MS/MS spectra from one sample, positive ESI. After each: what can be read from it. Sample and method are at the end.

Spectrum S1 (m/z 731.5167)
177.1121:0.07 = C8H17O4+
133.0859:0.34 = C6H13O3+
117.0910:0.08 = C6H13O2+
107.0859:0.04 = C8H11+
89.0598:1.00 = C4H9O2+
87.0442:0.13 = C4H7O2+
85.1013:0.21 = C6H13+
What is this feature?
Likely formula C36H74O14 ([M+H]+, ion C36H75O14+). Retention time: 5.9 min.
Chance of each structure for C36H74O14 [M+H]+: CCCCCCCCCCOCCOCCOCCOCCOCCOCCOCCOCCOCCOCCOCCOCCOCCO, p=48% | something else, p=52%

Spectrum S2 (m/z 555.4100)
177.1122:0.08 = C8H17O4+
133.0859:0.35 = C6H13O3+
117.0910:0.06 = C6H13O2+
89.0598:1.00 = C4H9O2+
87.0441:0.06 = C4H7O2+
85.1013:0.24 = C6H13+
What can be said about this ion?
Composition C28H59O10+; not identified further. Class: Organooxygen compounds. Retention time: 5.9 min.

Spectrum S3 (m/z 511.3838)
177.1122:0.07 = C8H17O4+
133.0859:0.33 = C6H13O3+
117.0910:0.05 = C6H13O2+
89.0598:1.00 = C4H9O2+
87.0441:0.05 = C4H7O2+
85.1013:0.27 = C6H13+
Identity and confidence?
Best ion formula, uncertain: C26H55O9+. Retention time: 5.9 min.
Chance of each structure for C26H54O9 [M+H]+: CCCCCCCCCCOCCOCCOCCOCCOCCOCCOCCOCCO, p=32% | CC(C)CCCCCCCOCCOCCOCCOCCOCCOCCOCCOCCO, p=3% | something else, p=65%

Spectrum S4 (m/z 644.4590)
644.4677:0.12
205.1073:0.05 = C9H17O5+
177.1124:0.14 = C8H17O4+
133.0858:0.49 = C6H13O3+
117.0911:0.11 = C6H13O2+
117.0547:0.07 = C5H9O3+
89.0598:1.00 = C4H9O2+
87.0441:0.16 = C4H7O2+
85.1013:0.35 = C6H13+
Annotation?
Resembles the [M+NH4]+ spectrum of Polidocanol (CCCCCCCCCCCCOCCOCCOCCOCCOCCOCCOCCOCCOCCO, m/z 600.4681); the precursor differs by +CO2. (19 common, 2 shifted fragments) That gives C31H62O12 ([M+NH4]+). Likely change: a carboxyl group added. The formula is firmer than the structure. Retention time: 6.4 min.

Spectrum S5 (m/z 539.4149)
177.1120:0.08 = C8H17O4+
133.0859:0.37 = C6H13O3+
89.0598:1.00 = C4H9O2+
87.0441:0.05 = C4H7O2+
85.1012:0.16 = C6H13+
Identity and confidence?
Composition C28H59O9+; not identified further. Class: Organooxygen compounds. Retention time: 6.6 min.

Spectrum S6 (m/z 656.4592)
639.4360:0.35
611.4388:0.35 = C32H59N4O7+ (loss of CH3NO)
458.3238:0.05
414.2971:0.05 = C21H40N3O5+
327.2302:0.36 = C20H29N3O+•
299.2320:0.34 = C16H31N2O3+
285.2163:0.11 = C15H29N2O3+
277.1719:0.06
228.1590:0.18 = C12H22NO3+
172.1332:0.08 = C9H18NO2+
146.1178:0.07 = C7H16NO2+
144.1597:0.05
127.0755:0.06 = C7H11O2+
100.1120:1.00 = C6H14N+
95.0860:0.05 = C7H11+
93.9338:0.04
93.0695:0.06 = C7H9+
89.0598:0.10
87.0440:0.05 = C4H7O2+
86.0965:0.20 = C5H12N+
Annotation?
Likely formula C33H58N4O8 ([M+NH4]+, ion C33H62N5O8+). Class: Peptidomimetics. Retention time: 7.0 min.
Chance of each structure for C33H58N4O8 [M+NH4]+: CC(C)CC1NC(=O)C(C(C)C)NC(=O)CC(C)COC(=O)C(CC(C)C)N(C)C(=O)C(C(C)C)NC(=O)C(C(C)C)OC1=O, p=16% | Sporidesmolide-I, CC(C)CC1N=C(O)C(C(C)C)N=C(O)C(C(C)C)OC(=O)C(CC(C)C)N(C)C(=O)C(C(C)C)N=C(O)C(C(C)C)OC1=O, p=7% | something else, p=77%

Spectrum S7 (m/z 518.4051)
483.3676:0.43 = C28H51O6+ (loss of H2O + NH3)
313.2737:0.70 = C19H37O3+
245.1386:0.60 = C12H21O5+
227.1278:1.00 = C12H19O4+
189.1122:0.50 = C9H17O4+
171.1015:0.12 = C9H15O3+
153.0910:0.04 = C9H13O2+
135.0807:0.05 = C9H11O+
125.0960:0.46 = C8H13O+
123.1168:0.07 = C9H15+
109.1009:0.06 = C8H13+
107.0857:0.10 = C8H11+
97.1012:0.42 = C7H13+
95.0855:0.13 = C7H11+
85.1014:0.13 = C6H13+
83.0856:0.13 = C6H11+
81.0702:0.09 = C6H9+
What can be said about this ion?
Composition C28H56NO7+; not identified further. Retention time: 7.7 min.

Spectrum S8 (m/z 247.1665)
226.8936:0.38
208.8829:0.26
180.8880:0.07
148.0867:0.05 = C8H10N3+ (loss of C4H9N3)
124.0869:1.00 = C6H10N3+
What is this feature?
Composition C12H19N6+; not identified further. Another ion of the same compound would help confirm this. Retention time: 9.7 min.

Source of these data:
Source given for the study: Homo sapiens
Acquired on: Q Exactive
Material: surface swab
Setting: house
Extract: ethanol
Data set: Homechem LCMS data
Keywords: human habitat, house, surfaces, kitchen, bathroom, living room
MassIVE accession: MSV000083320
